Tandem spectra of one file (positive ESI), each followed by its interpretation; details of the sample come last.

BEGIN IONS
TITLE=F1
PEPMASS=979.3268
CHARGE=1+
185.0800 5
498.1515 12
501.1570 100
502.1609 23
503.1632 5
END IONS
Composition C40H60NaO26+; not identified further. (p = 0.97). Retention time: 1.9 min.
Peak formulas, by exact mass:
  185.0800 C9H13O4+
  498.1515 C26H26O10+•

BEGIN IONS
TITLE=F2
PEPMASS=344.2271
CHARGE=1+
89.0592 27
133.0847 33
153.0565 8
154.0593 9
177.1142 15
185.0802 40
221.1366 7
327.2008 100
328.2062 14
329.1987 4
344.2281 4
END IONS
[M+NH4]+ of C14H30O8: heptaethylene glycol, OCCOCCOCCOCCOCCOCCOCCO. Likely class: Organooxygen compounds. (p = 0.93). Retention time: 2.0 min.
Chance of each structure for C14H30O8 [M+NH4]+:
  heptaethylene glycol, OCCOCCOCCOCCOCCOCCOCCO: 93%
  something else: 7%
Peak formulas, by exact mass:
  89.0592 C4H9O2+ (*CCOCCO)
  133.0847 C6H13O3+ (*CCOCCOCCO)
  177.1142 C11H15NO+•
  185.0802 C9H13O4+
  327.2008 C14H31O8+
  344.2281 precursor

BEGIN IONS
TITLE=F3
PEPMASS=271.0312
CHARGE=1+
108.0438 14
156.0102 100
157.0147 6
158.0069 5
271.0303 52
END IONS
sulfamethizole, C9H10N4O2S2, [M+H]+, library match (level 2). SMILES Cc1nnc(NS(=O)(=O)c2ccc(N)cc2)s1. Compound class: Benzenoids / Benzene and substituted derivatives. Retention time: 2.1 min.
Peak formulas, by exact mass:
  108.0438 C6H6NO+
  156.0102 C6H6NO2S+ (*S(=O)(=O)c1ccc(N)cc1)
  271.0303 precursor

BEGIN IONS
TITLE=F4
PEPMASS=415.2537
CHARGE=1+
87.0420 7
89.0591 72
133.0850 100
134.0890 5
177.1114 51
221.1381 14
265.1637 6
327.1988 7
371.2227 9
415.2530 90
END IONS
Neutral formula C18H38O10 ([M+H]+); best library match Nonaethylene glycol, SMILES OCCOCCOCCOCCOCCOCCOCCOCCOCCO. (Organooxygen compounds). Retention time: 2.4 min.
Peak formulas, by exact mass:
  89.0591 C4H9O2+ (*CCOCCO)
  133.0850 C6H13O3+ (*CCOCCOCCO)
  177.1114 C8H17O4+ (*CCOCCOCCOCCO)
  221.1381 C10H21O5+ (*CCOCCOCCOCCOCCO)
  265.1637 C12H25O6+ (*CCOCCOCCOCCOCCOCCO)
  415.2530 precursor

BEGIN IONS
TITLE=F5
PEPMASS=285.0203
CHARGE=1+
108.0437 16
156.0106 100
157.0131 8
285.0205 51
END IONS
[M+H]+ of C10H9ClN4O2S: Sulfachloropyridazine, Nc1ccc(S(=O)(=O)Nc2ccc(Cl)nn2)cc1. Likely class: Benzene and substituted derivatives. (p = 0.91). Retention time: 2.4 min.
Chance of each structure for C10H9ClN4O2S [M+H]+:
  Sulfachloropyridazine, Nc1ccc(S(=O)(=O)Nc2ccc(Cl)nn2)cc1: 91%
  Sulfaclozine, Nc1ccc(S(=O)(=O)Nc2cncc(Cl)n2)cc1: 4%
  something else: 5%
Peak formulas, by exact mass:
  108.0437 C6H6NO+
  156.0106 C6H6NO2S+ (*S(=O)(=O)c1ccc(N)cc1)
  285.0205 precursor

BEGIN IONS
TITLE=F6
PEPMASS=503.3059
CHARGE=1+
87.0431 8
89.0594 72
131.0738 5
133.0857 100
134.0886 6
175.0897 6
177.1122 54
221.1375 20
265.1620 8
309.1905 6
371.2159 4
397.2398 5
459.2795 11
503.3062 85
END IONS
Formula C22H46O12, ion [M+H]+. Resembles undecaethylene glycol (OCCOCCOCCOCCOCCOCCOCCOCCOCCOCCOCCO) but not peak for peak; possibly an isomer. (Organic oxygen compounds > Organooxygen compounds). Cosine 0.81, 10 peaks. Retention time: 2.6 min.
Peak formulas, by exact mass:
  87.0431 C4H7O2+
  89.0594 C4H9O2+
  133.0857 C6H13O3+
  177.1122 C8H17O4+
  221.1375 C10H21O5+
  503.3062 precursor

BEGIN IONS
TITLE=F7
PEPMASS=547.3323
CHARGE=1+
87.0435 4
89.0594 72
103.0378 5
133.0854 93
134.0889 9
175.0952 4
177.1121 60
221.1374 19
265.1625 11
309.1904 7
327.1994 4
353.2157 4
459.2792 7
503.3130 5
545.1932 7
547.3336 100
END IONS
Composition C24H51O13+; not identified further. Likely class: Organooxygen compounds. (p = 0.99). Retention time: 2.7 min.
Peak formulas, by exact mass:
  87.0435 C4H7O2+
  89.0594 C4H9O2+
  103.0378 C4H7O3+
  133.0854 C6H13O3+
  175.0952 C8H15O4+
  177.1121 C8H17O4+
  221.1374 C10H21O5+
  309.1904 C14H29O7+
  327.1994 C14H31O8+
  353.2157 C16H33O8+
  459.2792 C20H43O11+
  547.3336 precursor

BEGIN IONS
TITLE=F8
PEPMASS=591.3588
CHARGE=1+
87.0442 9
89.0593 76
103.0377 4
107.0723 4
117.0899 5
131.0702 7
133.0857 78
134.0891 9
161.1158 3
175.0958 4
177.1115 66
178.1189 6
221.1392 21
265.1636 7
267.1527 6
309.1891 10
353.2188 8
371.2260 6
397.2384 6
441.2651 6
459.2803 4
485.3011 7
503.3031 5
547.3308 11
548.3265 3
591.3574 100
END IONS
Formula C26H54O14, ion [M+H]+. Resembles HO-PEG13-OH (OCCOCCOCCOCCOCCOCCOCCOCCOCCOCCOCCOCCOCCO) but not peak for peak; possibly an isomer. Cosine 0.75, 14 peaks. Retention time: 2.8 min.
Peak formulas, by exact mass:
  87.0442 C4H7O2+
  89.0593 C4H9O2+
  117.0899 C6H13O2+
  131.0702 C6H11O3+
  133.0857 C6H13O3+
  175.0958 C8H15O4+
  177.1115 C8H17O4+
  265.1636 C12H25O6+
  591.3574 precursor

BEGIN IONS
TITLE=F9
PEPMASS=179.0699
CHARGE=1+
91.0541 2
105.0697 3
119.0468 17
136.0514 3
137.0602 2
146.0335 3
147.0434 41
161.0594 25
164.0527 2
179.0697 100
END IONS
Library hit: Coniferyl aldehyde; C10H10O3; [M+H]+; COc1cc(C=CC=O)ccc1O. Isomers are not excluded. Compound class: Phenols. Retention time: 2.8 min.
Peak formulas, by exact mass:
  91.0541 C7H7+ benzyl/tropylium
  105.0697 C8H9+
  137.0602 C8H9O2+
  147.0434 C9H7O2+ coumaroyl acylium
  161.0594 C10H9O2+
  179.0697 precursor

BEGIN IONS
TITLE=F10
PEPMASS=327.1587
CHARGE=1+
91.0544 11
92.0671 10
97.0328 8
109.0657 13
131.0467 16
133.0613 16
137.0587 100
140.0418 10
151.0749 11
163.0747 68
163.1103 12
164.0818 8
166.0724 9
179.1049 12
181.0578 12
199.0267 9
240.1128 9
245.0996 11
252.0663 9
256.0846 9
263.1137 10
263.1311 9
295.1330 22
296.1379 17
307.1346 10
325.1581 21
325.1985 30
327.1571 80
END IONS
Composition C20H23O4+; not identified further. (p = 1.00). Retention time: 2.8 min.
Chance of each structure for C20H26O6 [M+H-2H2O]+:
  Secoisolariciresinol, COc1cc(CC(CO)C(CO)Cc2ccc(O)c(OC)c2)ccc1O: 30%
  something else: 70%
Peak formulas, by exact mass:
  91.0544 C7H7+
  137.0587 C8H9O2+
  151.0749 C9H11O2+
  163.0747 C10H11O2+
  295.1330 C19H19O3+
  327.1571 precursor

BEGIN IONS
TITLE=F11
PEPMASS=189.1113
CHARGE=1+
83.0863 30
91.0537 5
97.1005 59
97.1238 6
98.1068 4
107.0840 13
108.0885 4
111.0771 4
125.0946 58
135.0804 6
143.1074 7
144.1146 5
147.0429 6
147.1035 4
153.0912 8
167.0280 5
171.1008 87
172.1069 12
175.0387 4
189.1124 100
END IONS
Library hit: Azelaic acid; C9H16O4; [M+H]+; O=C(O)CCCCCCCC(=O)O. Lipid shorthand: FA 9:1;O2. Belongs to Lipids and lipid-like molecules / Fatty Acyls. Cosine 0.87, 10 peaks. Retention time: 2.9 min.
Peak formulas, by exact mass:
  97.1005 C7H13+
  135.0804 C9H11O+
  153.0912 C9H13O2+
  171.1008 C9H15O3+
  189.1124 precursor

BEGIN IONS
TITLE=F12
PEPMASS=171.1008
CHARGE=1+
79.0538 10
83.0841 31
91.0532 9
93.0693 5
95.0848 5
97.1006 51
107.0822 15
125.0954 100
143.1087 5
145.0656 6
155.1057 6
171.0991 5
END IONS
Composition C9H15O3+; not identified further. (p = 1.00) Possibly an in-source product of F11. Retention time: 2.9 min.
Peak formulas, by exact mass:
  79.0538 C6H7+
  91.0532 C7H7+
  93.0693 C7H9+
  95.0848 C7H11+
  97.1006 C7H13+
  125.0954 C8H13O+
  171.0991 precursor

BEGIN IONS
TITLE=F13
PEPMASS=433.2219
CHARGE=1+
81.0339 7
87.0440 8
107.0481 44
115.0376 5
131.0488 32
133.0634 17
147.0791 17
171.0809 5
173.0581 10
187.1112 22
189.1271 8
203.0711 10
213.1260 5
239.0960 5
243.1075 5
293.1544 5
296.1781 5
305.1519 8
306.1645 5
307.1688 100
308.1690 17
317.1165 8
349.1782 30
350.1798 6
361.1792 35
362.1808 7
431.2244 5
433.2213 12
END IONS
Ion C24H33O7+, likely [M+H]+ of C24H32O7; structure open. (p = 0.97). Retention time: 3.5 min.
Peak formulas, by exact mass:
  81.0339 C5H5O+
  87.0440 C4H7O2+
  107.0481 C7H7O+
  115.0376 C5H7O3+
  131.0488 C9H7O+
  147.0791 C10H11O+
  171.0809 C12H11O+
  187.1112 C13H15O+
  189.1271 C13H17O+
  213.1260 C15H17O+
  305.1519 C21H21O2+
  307.1688 C21H23O2+
  317.1165 C21H17O3+
  349.1782 C23H25O3+
  361.1792 C24H25O3+
  433.2213 precursor

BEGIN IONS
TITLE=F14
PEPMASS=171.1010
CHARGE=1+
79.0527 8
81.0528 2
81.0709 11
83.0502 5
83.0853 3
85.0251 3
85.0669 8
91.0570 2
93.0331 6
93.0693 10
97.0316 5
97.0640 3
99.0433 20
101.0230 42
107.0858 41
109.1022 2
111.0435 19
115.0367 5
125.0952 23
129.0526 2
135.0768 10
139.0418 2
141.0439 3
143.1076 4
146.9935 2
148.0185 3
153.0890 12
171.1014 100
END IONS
Ion C9H15O3+, likely [M+H]+ of C9H14O3; structure open. (p = 0.93). Retention time: 3.9 min.
Peak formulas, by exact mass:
  83.0853 C6H11+
  93.0331 C6H5O+
  93.0693 C7H9+
  97.0640 C6H9O+
  99.0433 C5H7O2+
  101.0230 C4H5O3+
  107.0858 C8H11+
  111.0435 C6H7O2+
  125.0952 C8H13O+
  171.1014 precursor

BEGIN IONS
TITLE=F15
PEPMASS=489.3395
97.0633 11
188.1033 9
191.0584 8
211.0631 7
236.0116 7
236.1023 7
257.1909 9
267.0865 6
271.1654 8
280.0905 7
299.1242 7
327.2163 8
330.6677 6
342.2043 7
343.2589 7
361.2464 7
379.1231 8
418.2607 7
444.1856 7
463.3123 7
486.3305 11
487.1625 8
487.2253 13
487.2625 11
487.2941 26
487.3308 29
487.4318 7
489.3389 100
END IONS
Not annotated. Retention time: 4.9 min.

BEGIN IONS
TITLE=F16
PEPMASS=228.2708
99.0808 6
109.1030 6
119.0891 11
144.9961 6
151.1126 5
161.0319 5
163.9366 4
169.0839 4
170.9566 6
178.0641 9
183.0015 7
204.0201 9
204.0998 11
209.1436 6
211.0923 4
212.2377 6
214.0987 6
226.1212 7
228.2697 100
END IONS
No confident match or formula. Retention time: 5.1 min.

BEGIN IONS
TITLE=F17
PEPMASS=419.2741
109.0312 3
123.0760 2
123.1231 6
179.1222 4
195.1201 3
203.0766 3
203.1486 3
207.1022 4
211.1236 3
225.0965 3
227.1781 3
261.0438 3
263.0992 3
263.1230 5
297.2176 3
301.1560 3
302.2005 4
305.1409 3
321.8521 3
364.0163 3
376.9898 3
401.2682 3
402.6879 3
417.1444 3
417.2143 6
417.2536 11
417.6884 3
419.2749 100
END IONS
No confident match or formula. Retention time: 5.3 min.

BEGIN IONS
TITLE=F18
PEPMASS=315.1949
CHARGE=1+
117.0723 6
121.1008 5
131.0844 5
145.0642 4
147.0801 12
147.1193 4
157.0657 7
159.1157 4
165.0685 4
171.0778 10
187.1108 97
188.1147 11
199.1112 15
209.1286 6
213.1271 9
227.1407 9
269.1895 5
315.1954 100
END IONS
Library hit: 1,4a-dimethyl-9-oxo-7-propan-2-yl-3,4,10,10a-tetrahydro-2H-phenanthrene-1-carboxylic acid; C20H26O3; [M+H]+; CC(C)c1ccc2c(c1)C(=O)CC1C(C)(C(=O)O)CCCC21C. Belongs to Lipids and lipid-like molecules > Prenol lipids. Retention time: 5.5 min.
Peak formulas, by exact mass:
  131.0844 C10H11+
  145.0642 C10H9O+
  147.0801 C10H11O+
  159.1157 C12H15+
  187.1108 C13H15O+
  199.1112 C14H15O+
  213.1271 C15H17O+
  269.1895 C19H25O+
  315.1954 precursor

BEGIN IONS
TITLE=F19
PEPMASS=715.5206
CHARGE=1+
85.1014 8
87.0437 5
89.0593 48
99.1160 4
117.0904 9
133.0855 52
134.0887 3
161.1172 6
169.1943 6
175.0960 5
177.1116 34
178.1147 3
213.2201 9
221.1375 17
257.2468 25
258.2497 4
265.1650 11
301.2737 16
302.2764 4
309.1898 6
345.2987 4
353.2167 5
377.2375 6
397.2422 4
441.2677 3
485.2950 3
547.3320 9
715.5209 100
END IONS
Ion C36H75O13+, likely [M+H]+ of C36H74O13; structure open. Likely class: Organooxygen compounds. (p = 0.96). Retention time: 6.4 min.
Chance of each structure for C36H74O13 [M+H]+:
  CCCCCCCCCCCCOCCOCCOCCOCCOCCOCCOCCOCCOCCOCCOCCOCCO: 30%
  something else: 70%
Peak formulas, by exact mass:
  85.1014 C6H13+
  87.0437 C4H7O2+
  89.0593 C4H9O2+
  99.1160 C7H15+
  117.0904 C6H13O2+
  133.0855 C6H13O3+
  161.1172 C8H17O3+
  169.1943 C12H25+
  175.0960 C8H15O4+
  177.1116 C8H17O4+
  213.2201 C14H29O+
  221.1375 C10H21O5+
  257.2468 C16H33O2+
  265.1650 C12H25O6+
  301.2737 C18H37O3+
  309.1898 C14H29O7+
  345.2987 C20H41O4+
  353.2167 C16H33O8+
  397.2422 C18H37O9+
  441.2677 C20H41O10+
  485.2950 C22H45O11+
  547.3320 C24H51O13+
  715.5209 precursor

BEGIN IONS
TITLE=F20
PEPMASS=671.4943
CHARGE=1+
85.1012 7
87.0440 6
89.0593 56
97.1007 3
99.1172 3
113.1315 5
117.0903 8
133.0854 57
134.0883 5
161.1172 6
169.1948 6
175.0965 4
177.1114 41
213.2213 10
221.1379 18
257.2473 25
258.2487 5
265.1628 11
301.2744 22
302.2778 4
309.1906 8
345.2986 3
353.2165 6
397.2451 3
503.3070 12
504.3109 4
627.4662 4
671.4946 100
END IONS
Ion C34H71O12+, likely [M+H]+ of C34H70O12; structure open. Likely class: Organooxygen compounds. (p = 0.96). Retention time: 6.4 min.
Chance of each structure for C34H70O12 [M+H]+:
  CCCCCCCCCCCCOCCOCCOCCOCCOCCOCCOCCOCCOCCOCCOCCO: 45%
  something else: 55%
Peak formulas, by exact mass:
  85.1012 C6H13+
  87.0440 C4H7O2+
  89.0593 C4H9O2+
  97.1007 C7H13+
  99.1172 C7H15+
  113.1315 C8H17+
  117.0903 C6H13O2+
  133.0854 C6H13O3+
  161.1172 C8H17O3+
  169.1948 C12H25+
  175.0965 C8H15O4+
  177.1114 C8H17O4+
  213.2213 C14H29O+
  221.1379 C10H21O5+
  257.2473 C16H33O2+
  265.1628 C12H25O6+
  309.1906 C14H29O7+
  345.2986 C20H41O4+
  353.2165 C16H33O8+
  503.3070 C22H47O12+
  627.4662 C32H67O11+
  671.4946 precursor

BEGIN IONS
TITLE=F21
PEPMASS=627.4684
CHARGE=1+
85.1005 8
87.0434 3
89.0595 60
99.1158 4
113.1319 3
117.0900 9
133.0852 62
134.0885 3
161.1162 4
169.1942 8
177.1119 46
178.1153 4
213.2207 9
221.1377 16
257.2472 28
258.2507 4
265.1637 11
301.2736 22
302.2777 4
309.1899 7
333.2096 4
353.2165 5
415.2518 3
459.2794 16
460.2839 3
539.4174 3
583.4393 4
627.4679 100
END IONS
Ion C32H67O11+, likely [M+H]+ of C32H66O11; structure open. Likely class: Organooxygen compounds. (p = 0.98). Retention time: 6.4 min.
Chance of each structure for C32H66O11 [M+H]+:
  CCCCCCCCCCCCOCCOCCOCCOCCOCCOCCOCCOCCOCCOCCO: 46%
  something else: 54%
Peak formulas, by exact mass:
  85.1005 C6H13+
  87.0434 C4H7O2+
  89.0595 C4H9O2+
  99.1158 C7H15+
  113.1319 C8H17+
  117.0900 C6H13O2+
  133.0852 C6H13O3+
  161.1162 C8H17O3+
  169.1942 C12H25+
  177.1119 C8H17O4+
  213.2207 C14H29O+
  221.1377 C10H21O5+
  257.2472 C16H33O2+
  265.1637 C12H25O6+
  301.2736 C18H37O3+
  309.1899 C14H29O7+
  353.2165 C16H33O8+
  415.2518 C18H39O10+
  459.2794 C20H43O11+
  583.4393 C30H63O10+
  627.4679 precursor

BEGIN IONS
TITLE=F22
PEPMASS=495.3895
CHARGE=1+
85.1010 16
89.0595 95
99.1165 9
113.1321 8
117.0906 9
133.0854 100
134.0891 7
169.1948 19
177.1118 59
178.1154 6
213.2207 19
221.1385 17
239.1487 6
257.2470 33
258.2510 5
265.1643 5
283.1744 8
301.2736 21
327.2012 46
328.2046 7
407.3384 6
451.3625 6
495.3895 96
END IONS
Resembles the [M+H]+ spectrum of Laureth-5 (CCCCCCCCCCCCOCCOCCOCCOCCOCCO, m/z 407.3367); the precursor differs by +C4H8O2. (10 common, 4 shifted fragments) Likely C26H54O8, observed as [M+H]+. The scaffold is a hypothesis. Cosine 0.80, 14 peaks. Retention time: 6.4 min.
Peak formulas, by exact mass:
  85.1010 C6H13+
  89.0595 C4H9O2+
  99.1165 C7H15+
  113.1321 C8H17+
  117.0906 C6H13O2+
  133.0854 C6H13O3+
  169.1948 C12H25+
  177.1118 C8H17O4+
  221.1385 C10H21O5+
  239.1487 C10H23O6+
  257.2470 C16H33O2+
  265.1643 C12H25O6+
  283.1744 C12H27O7+
  327.2012 C14H31O8+
  495.3895 precursor
